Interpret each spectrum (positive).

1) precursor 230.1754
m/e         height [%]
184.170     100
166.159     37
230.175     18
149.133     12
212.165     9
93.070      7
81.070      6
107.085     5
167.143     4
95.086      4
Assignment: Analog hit: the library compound | CC(O)CNC1(C(=O)O)CCCC1 | [M+H]+ | delta +42.0470 | +C3H6. Ion C12H24NO3+, neutral C12H23NO3. Treat the relationship as a lead only. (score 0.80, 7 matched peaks). RT = 3.1 min.
Fragment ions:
166.159 C11H20N+
167.143 C11H19O+
184.170 C11H22NO+
212.165 C12H22NO2+
230.175 C12H24NO3+ precursor

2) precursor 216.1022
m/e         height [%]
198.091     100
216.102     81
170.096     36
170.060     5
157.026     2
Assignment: Ion C13H14NO2+, likely [M+H]+ of C13H13NO2; structure open. Confidence 0.99. RT = 3.2 min.
Fragment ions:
170.060 C11H8NO+
170.096 C12H12N+
198.091 C13H12NO+
216.102 C13H14NO2+ precursor

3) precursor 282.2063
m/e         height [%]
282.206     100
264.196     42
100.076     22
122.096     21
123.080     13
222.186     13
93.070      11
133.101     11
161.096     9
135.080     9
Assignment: Composition C16H28NO3+; not identified further. Confidence 0.97. RT = 3.2 min.
Fragment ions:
93.070 C7H9+
100.076 C5H10NO+
122.096 C8H12N+
123.080 C8H11O+
133.101 C10H13+
135.080 C9H11O+
222.186 C14H24NO+
264.196 C16H26NO2+
282.206 C16H28NO3+ precursor

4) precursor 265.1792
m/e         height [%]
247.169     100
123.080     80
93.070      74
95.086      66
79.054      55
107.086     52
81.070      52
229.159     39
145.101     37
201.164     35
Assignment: Level 4: C16H25O3+. RT = 3.2 min.
Fragment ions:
79.054 C6H7+
81.070 C6H9+
93.070 C7H9+
95.086 C7H11+
107.086 C8H11+
123.080 C8H11O+
145.101 C11H13+
201.164 C15H21+
229.159 C16H21O+
247.169 C16H23O2+

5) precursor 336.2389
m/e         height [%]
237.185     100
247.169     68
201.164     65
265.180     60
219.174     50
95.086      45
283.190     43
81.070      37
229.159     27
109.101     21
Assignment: Ion C16H34NO6+, likely [M+NH4]+ of C16H30O6; structure open. Confidence 0.90. RT = 3.2 min.
Structure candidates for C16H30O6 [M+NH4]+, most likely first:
0.14 7,8-dihydroxyhexadecanedioic acid, O=C(O)CCCCCCCC(O)C(O)CCCCCC(=O)O
0.86 not listed
Fragment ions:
81.070 C6H9+
95.086 C7H11+
109.101 C8H13+
201.164 C15H21+
219.174 C15H23O+
237.185 C15H25O2+
247.169 C16H23O2+
265.180 C16H25O3+
283.190 C16H27O4+

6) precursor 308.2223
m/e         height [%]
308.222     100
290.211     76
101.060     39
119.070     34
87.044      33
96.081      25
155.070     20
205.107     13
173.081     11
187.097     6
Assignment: Ion C18H30NO3+, likely [M+H]+ of C18H29NO3; structure open. Confidence 0.77. RT = 3.2 min.
Fragment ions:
87.044 C4H7O2+
96.081 C6H10N+
101.060 C5H9O2+
119.070 C5H11O3+
155.070 C8H11O3+
290.211 C18H28NO2+
308.222 C18H30NO3+ precursor

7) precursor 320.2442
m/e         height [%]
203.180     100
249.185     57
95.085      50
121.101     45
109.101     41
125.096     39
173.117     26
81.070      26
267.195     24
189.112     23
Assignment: Best ion formula, uncertain: C16H34NO5+. Confidence 0.79. RT = 3.2 min.
Fragment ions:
81.070 C6H9+
95.085 C7H11+
109.101 C8H13+
121.101 C9H13+
125.096 C8H13O+
173.117 C9H17O3+
189.112 C9H17O4+
203.180 C15H23+
249.185 C16H25O2+
267.195 C16H27O3+

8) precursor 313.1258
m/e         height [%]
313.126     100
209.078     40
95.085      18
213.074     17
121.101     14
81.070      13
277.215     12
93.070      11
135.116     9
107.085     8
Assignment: Ion C13H22NaO7+, likely [M+Na]+ of C13H22O7; structure open. This ion alone may not settle the call. Confidence 0.92. RT = 3.2 min.
Fragment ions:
81.070 C6H9+
93.070 C7H9+
95.085 C7H11+
107.085 C8H11+
121.101 C9H13+
135.116 C10H15+
209.078 C9H14NaO4+
213.074 C8H14NaO5+
313.126 C13H22NaO7+ precursor

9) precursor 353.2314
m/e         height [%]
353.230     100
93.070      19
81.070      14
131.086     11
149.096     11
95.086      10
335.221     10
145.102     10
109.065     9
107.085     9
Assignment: Composition C20H33O5+; not identified further. Confidence 1.00. RT = 3.2 min.
Fragment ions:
81.070 C6H9+
93.070 C7H9+
95.086 C7H11+
107.085 C8H11+
109.065 C7H9O+
131.086 C10H11+
145.102 C11H13+
149.096 C10H13O+
335.221 C20H31O4+
353.230 C20H33O5+ precursor

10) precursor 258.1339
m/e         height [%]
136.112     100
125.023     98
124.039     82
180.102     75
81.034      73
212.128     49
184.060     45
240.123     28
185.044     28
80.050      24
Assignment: Ion C12H20NO5+, likely [M+H]+ of C12H19NO5; structure open. Confidence 0.92. RT = 3.3 min.
Fragment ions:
80.050 C5H6N+
81.034 C5H5O+
124.039 C6H6NO2+
125.023 C6H5O3+
136.112 C9H14N+
180.102 C10H14NO2+
184.060 C8H10NO4+
185.044 C8H9O5+
212.128 C11H18NO3+
240.123 C12H18NO4+

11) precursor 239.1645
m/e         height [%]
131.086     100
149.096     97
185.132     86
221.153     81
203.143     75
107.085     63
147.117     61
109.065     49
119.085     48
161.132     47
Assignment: Composition C14H23O3+; not identified further. Confidence 1.00. RT = 3.3 min.
Fragment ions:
107.085 C8H11+
109.065 C7H9O+
119.085 C9H11+
131.086 C10H11+
147.117 C11H15+
149.096 C10H13O+
161.132 C12H17+
185.132 C14H17+
203.143 C14H19O+
221.153 C14H21O2+

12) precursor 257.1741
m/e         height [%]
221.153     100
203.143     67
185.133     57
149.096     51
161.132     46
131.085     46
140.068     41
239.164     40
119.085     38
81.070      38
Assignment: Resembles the [M+H-H2O]+ spectrum of FA 18:2;O3 (m/z 311.2217); the precursor differs by -C4H6. That gives C14H25O4+. The scaffold is a hypothesis. RT = 3.3 min.
Fragment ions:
81.070 C6H9+
119.085 C9H11+
131.085 C10H11+
161.132 C12H17+
185.133 C14H17+
203.143 C14H19O+
221.153 C14H21O2+
239.164 C14H23O3+

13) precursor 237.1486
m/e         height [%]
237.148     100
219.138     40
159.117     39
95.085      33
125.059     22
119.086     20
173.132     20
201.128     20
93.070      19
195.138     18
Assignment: Composition C14H21O3+; not identified further. Confidence 1.00. RT = 3.4 min.
Fragment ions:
93.070 C7H9+
95.085 C7H11+
119.086 C9H11+
125.059 C7H9O2+
159.117 C12H15+
173.132 C13H17+
195.138 C12H19O2+
201.128 C14H17O+
219.138 C14H19O2+
237.148 C14H21O3+ precursor

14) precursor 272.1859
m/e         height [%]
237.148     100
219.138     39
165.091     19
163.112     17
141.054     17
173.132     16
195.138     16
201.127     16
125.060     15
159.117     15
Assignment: Ion C14H26NO4+, likely [M+NH4]+ of C14H22O4; structure open. Confidence 0.93. RT = 3.5 min.
Fragment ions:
125.060 C7H9O2+
141.054 C7H9O3+
159.117 C12H15+
163.112 C11H15O+
173.132 C13H17+
195.138 C12H19O2+
201.127 C14H17O+
219.138 C14H19O2+
237.148 C14H21O3+

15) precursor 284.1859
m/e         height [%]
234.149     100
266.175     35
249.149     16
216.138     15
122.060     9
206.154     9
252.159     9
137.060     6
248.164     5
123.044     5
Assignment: Composition C15H26NO4+; not identified further. Confidence 1.00. RT = 3.5 min.
Fragment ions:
122.060 C7H8NO+
123.044 C7H7O2+
137.060 C8H9O2+
206.154 C13H20NO+
216.138 C14H18NO+
234.149 C14H20NO2+
248.164 C15H22NO2+
249.149 C15H21O3+
252.159 C14H22NO3+
266.175 C15H24NO3+

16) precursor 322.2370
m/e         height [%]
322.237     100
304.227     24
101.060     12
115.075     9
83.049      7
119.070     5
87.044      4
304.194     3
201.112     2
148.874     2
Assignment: Composition C19H32NO3+; not identified further. Confidence 0.97. RT = 3.5 min.
Structure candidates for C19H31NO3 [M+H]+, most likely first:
0.13 CCCCCCCCCCCCNc1cc(C(=O)O)ccc1O
0.03 CC(O)CC1CCC23C(=O)CC4CC(C)CC(O)C42CCCN13
0.03 CCCCCCCCC1CCCc2[nH]c(CO)c(OC)c(=O)c21
0.03 CCCCCCCCC1CCC(O)c2[nH]c(C)c(OC)c(=O)c21
0.78 not listed
Fragment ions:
83.049 C5H7O+
87.044 C4H7O2+
101.060 C5H9O2+
115.075 C6H11O2+
119.070 C5H11O3+
304.227 C19H30NO2+
322.237 C19H32NO3+ precursor

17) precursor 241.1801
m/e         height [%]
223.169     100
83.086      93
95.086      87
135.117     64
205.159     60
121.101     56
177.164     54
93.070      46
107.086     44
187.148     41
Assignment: Ion C14H25O3+, likely [M+H]+ of C14H24O3; structure open. Confidence 0.92. RT = 3.5 min.
Fragment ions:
83.086 C6H11+
93.070 C7H9+
95.086 C7H11+
107.086 C8H11+
121.101 C9H13+
135.117 C10H15+
177.164 C13H21+
187.148 C14H19+
205.159 C14H21O+
223.169 C14H23O2+

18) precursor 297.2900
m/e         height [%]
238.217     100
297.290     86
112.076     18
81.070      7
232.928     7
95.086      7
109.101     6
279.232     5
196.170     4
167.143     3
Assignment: Composition C18H37N2O+; not identified further. Confidence 0.99. RT = 3.6 min.
Fragment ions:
81.070 C6H9+
95.086 C7H11+
109.101 C8H13+
112.076 C6H10NO+
196.170 C12H22NO+
238.217 C15H28NO+
297.290 C18H37N2O+ precursor

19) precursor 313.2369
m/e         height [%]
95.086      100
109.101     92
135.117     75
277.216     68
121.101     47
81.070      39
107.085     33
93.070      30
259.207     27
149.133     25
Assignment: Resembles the [M+H]+ spectrum of 8-hydroxy-8-(3-octyloxiran-2-yl)octanoic acid (CCCCCCCCC1OC1C(O)CCCCCCC(=O)O, m/z 315.2530); the precursor differs by -H2. Ion C18H33O4+, neutral C18H32O4. Most simply two fewer hydrogens (one more ring or double bond), position undetermined. Treat the relationship as a lead only. RT = 3.6 min.
Fragment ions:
81.070 C6H9+
93.070 C7H9+
95.086 C7H11+
107.085 C8H11+
109.101 C8H13+
121.101 C9H13+
135.117 C10H15+
149.133 C11H17+
277.216 C18H29O2+

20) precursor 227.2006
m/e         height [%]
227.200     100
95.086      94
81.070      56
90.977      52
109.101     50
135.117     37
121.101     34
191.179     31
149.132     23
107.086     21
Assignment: Ion C14H27O2+, likely [M+H]+ of C14H26O2; structure open. Confidence 0.98. RT = 3.7 min.
Fragment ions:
81.070 C6H9+
95.086 C7H11+
107.086 C8H11+
109.101 C8H13+
121.101 C9H13+
149.132 C11H17+
191.179 C14H23+
227.200 C14H27O2+ precursor

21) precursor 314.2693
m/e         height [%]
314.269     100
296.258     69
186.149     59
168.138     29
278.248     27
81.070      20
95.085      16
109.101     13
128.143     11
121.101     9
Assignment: Composition C18H36NO3+; not identified further. Confidence 0.99. RT = 3.7 min.
Fragment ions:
81.070 C6H9+
95.085 C7H11+
109.101 C8H13+
121.101 C9H13+
128.143 C8H18N+
168.138 C10H18NO+
186.149 C10H20NO2+
278.248 C18H32NO+
296.258 C18H34NO2+
314.269 C18H36NO3+ precursor

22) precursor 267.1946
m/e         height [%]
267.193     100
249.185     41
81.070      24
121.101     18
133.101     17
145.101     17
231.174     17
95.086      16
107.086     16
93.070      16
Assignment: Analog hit: FA 18:2;O3 | [M+H-H2O]+ | delta -44.0262 | -C2H4O. Ion formula C16H27O3+. Treat the relationship as a lead only. RT = 3.7 min.
Fragment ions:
81.070 C6H9+
93.070 C7H9+
95.086 C7H11+
107.086 C8H11+
121.101 C9H13+
133.101 C10H13+
145.101 C11H13+
231.174 C16H23O+
249.185 C16H25O2+
267.193 C16H27O3+ precursor

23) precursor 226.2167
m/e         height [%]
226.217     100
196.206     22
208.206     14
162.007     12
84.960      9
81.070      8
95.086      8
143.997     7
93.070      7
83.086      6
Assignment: Composition C14H28NO+; not identified further. Confidence 1.00. RT = 3.8 min.
Fragment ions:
81.070 C6H9+
83.086 C6H11+
93.070 C7H9+
95.086 C7H11+
196.206 C13H26N+
208.206 C14H26N+
226.217 C14H28NO+ precursor

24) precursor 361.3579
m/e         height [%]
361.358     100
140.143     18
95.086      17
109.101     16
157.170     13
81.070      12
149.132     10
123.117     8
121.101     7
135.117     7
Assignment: Ion C24H45N2+, likely [M+H]+ of C24H44N2; structure open. Confidence 0.93. RT = 3.8 min.
Structure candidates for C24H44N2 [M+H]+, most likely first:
0.21 CC(C)=CCCC(C)=CCCC(C)=CCN(CC=C(C)C)CCCCN (in silico)
0.79 not listed
Fragment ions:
81.070 C6H9+
95.086 C7H11+
109.101 C8H13+
121.101 C9H13+
123.117 C9H15+
135.117 C10H15+
140.143 C9H18N+
149.132 C11H17+
157.170 C9H21N2+
361.358 C24H45N2+ precursor

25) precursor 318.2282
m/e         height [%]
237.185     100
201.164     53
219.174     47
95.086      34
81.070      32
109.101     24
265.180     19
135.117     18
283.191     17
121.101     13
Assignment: Ion C16H32NO5+, likely [M+NH4]+ of C16H28O5; structure open. Confidence 0.98. RT = 3.8 min.
Fragment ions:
81.070 C6H9+
95.086 C7H11+
109.101 C8H13+
121.101 C9H13+
135.117 C10H15+
201.164 C15H21+
219.174 C15H23O+
237.185 C15H25O2+
265.180 C16H25O3+
283.191 C16H27O4+

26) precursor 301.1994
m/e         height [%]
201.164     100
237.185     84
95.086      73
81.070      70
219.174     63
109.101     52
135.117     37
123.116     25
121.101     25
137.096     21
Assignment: Ion C16H29O5+, likely [M+H]+ of C16H28O5; structure open. Confidence 0.94. RT = 3.8 min.
Structure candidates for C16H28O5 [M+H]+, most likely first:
0.11 O=C(O)CCCCCCCC(=O)CCCCCCC(=O)O (in silico)
0.89 not listed
Fragment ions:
81.070 C6H9+
95.086 C7H11+
109.101 C8H13+
121.101 C9H13+
123.116 C9H15+
135.117 C10H15+
137.096 C9H13O+
201.164 C15H21+
219.174 C15H23O+
237.185 C15H25O2+

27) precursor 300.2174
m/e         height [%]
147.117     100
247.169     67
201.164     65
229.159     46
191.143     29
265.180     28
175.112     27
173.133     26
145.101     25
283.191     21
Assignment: Ion C16H30NO4+, likely [M+NH4]+ of C16H26O4; structure open. Confidence 0.94. RT = 3.9 min.
Fragment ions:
145.101 C11H13+
147.117 C11H15+
173.133 C13H17+
191.143 C13H19O+
201.164 C15H21+
229.159 C16H21O+
247.169 C16H23O2+
265.180 C16H25O3+
283.191 C16H27O4+

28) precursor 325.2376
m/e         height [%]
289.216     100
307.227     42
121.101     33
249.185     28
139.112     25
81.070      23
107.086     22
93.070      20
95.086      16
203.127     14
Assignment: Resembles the [M+H-H2O]+ spectrum of FA 18:2;O3 (m/z 311.2217); the precursor differs by +CH2. That gives C19H33O4+. The scaffold is a hypothesis. RT = 3.9 min.
Fragment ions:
81.070 C6H9+
93.070 C7H9+
95.086 C7H11+
107.086 C8H11+
121.101 C9H13+
139.112 C9H15O+
249.185 C16H25O2+
289.216 C19H29O2+
307.227 C19H31O3+

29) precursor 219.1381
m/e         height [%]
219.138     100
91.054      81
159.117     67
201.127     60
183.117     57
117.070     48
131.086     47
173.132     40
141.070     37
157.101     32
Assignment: Composition C14H19O2+; not identified further. Confidence 1.00. RT = 3.9 min.
Fragment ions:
91.054 C7H7+
117.070 C9H9+
131.086 C10H11+
141.070 C11H9+
157.101 C12H13+
159.117 C12H15+
173.132 C13H17+
183.117 C14H15+
201.127 C14H17O+
219.138 C14H19O2+ precursor

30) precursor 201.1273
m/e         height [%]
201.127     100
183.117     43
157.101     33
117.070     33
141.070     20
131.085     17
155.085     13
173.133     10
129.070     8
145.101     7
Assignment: Composition C14H17O+; not identified further. Confidence 1.00. Co-elutes with scan 29, which gives this ion as a fragment: possibly formed in the source. RT = 3.9 min.
Fragment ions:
117.070 C9H9+
129.070 C10H9+
131.085 C10H11+
141.070 C11H9+
145.101 C11H13+
155.085 C12H11+
157.101 C12H13+
173.133 C13H17+
183.117 C14H15+
201.127 C14H17O+ precursor

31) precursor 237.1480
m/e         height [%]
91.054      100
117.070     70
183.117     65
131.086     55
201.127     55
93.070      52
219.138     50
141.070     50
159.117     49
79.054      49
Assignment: Composition C14H21O3+; not identified further. Confidence 1.00. RT = 3.9 min.
Fragment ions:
79.054 C6H7+
91.054 C7H7+
93.070 C7H9+
117.070 C9H9+
131.086 C10H11+
141.070 C11H9+
159.117 C12H15+
183.117 C14H15+
201.127 C14H17O+
219.138 C14H19O2+

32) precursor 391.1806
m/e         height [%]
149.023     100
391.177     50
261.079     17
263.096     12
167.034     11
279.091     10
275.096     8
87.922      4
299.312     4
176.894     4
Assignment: Not annotated. RT = 3.9 min

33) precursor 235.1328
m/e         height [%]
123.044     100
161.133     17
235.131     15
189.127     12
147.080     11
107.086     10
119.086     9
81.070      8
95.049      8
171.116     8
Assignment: Composition C14H19O3+; not identified further. Confidence 1.00. RT = 4.0 min.
Fragment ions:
81.070 C6H9+
95.049 C6H7O+
107.086 C8H11+
119.086 C9H11+
123.044 C7H7O2+
147.080 C10H11O+
161.133 C12H17+
171.116 C13H15+
189.127 C13H17O+
235.131 C14H19O3+ precursor

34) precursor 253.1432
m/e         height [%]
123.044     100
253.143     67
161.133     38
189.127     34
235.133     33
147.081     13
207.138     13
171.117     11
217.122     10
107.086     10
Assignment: Composition C14H21O4+; not identified further. Confidence 1.00. RT = 4.0 min.
Fragment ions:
107.086 C8H11+
123.044 C7H7O2+
147.081 C10H11O+
161.133 C12H17+
171.117 C13H15+
189.127 C13H17O+
207.138 C13H19O2+
217.122 C14H17O2+
235.133 C14H19O3+
253.143 C14H21O4+ precursor

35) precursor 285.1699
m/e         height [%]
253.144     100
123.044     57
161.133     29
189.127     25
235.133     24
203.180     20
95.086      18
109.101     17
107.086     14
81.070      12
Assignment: Ion C15H25O5+, likely [M+H]+ of C15H24O5; structure open. Confidence 0.95. RT = 4.0 min.
Fragment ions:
81.070 C6H9+
95.086 C7H11+
107.086 C8H11+
109.101 C8H13+
123.044 C7H7O2+
161.133 C12H17+
189.127 C13H17O+
235.133 C14H19O3+
253.144 C14H21O4+

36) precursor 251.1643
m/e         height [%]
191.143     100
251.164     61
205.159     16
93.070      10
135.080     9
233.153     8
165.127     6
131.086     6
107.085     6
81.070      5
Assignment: Composition C15H23O3+; not identified further. Confidence 1.00. RT = 4.0 min.
Fragment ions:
81.070 C6H9+
93.070 C7H9+
107.085 C8H11+
131.086 C10H11+
135.080 C9H11O+
165.127 C11H17O+
191.143 C13H19O+
205.159 C14H21O+
233.153 C15H21O2+
251.164 C15H23O3+ precursor

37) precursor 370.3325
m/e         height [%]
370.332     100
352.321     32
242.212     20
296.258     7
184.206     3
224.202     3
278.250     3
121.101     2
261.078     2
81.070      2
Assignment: Composition C22H44NO3+; not identified further. Confidence 0.97. RT = 4.1 min.
Structure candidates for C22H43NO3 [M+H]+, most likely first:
0.10 CCCCCC=CCC(O)CN(CCO)CC(O)CC=CCCCCC
0.90 not listed
Fragment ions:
81.070 C6H9+
121.101 C9H13+
184.206 C12H26N+
242.212 C14H28NO2+
296.258 C18H34NO2+
352.321 C22H42NO2+
370.332 C22H44NO3+ precursor

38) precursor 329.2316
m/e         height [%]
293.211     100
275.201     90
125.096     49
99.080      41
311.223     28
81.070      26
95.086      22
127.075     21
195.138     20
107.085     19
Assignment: Composition C18H33O5+; not identified further. Confidence 1.00. RT = 4.1 min.
Fragment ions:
81.070 C6H9+
95.086 C7H11+
99.080 C6H11O+
107.085 C8H11+
125.096 C8H13O+
127.075 C7H11O2+
195.138 C12H19O2+
275.201 C18H27O2+
293.211 C18H29O3+
311.223 C18H31O4+

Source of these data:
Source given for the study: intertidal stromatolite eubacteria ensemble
Instrument: Q Exactive
Preparation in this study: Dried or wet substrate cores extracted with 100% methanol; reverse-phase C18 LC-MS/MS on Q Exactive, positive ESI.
Core depth: middle
Setting: Middle of pool
Extract: methanol (100%)
Material: stromatolite substrate core
Method: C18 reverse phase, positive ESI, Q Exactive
Time: day 2
Data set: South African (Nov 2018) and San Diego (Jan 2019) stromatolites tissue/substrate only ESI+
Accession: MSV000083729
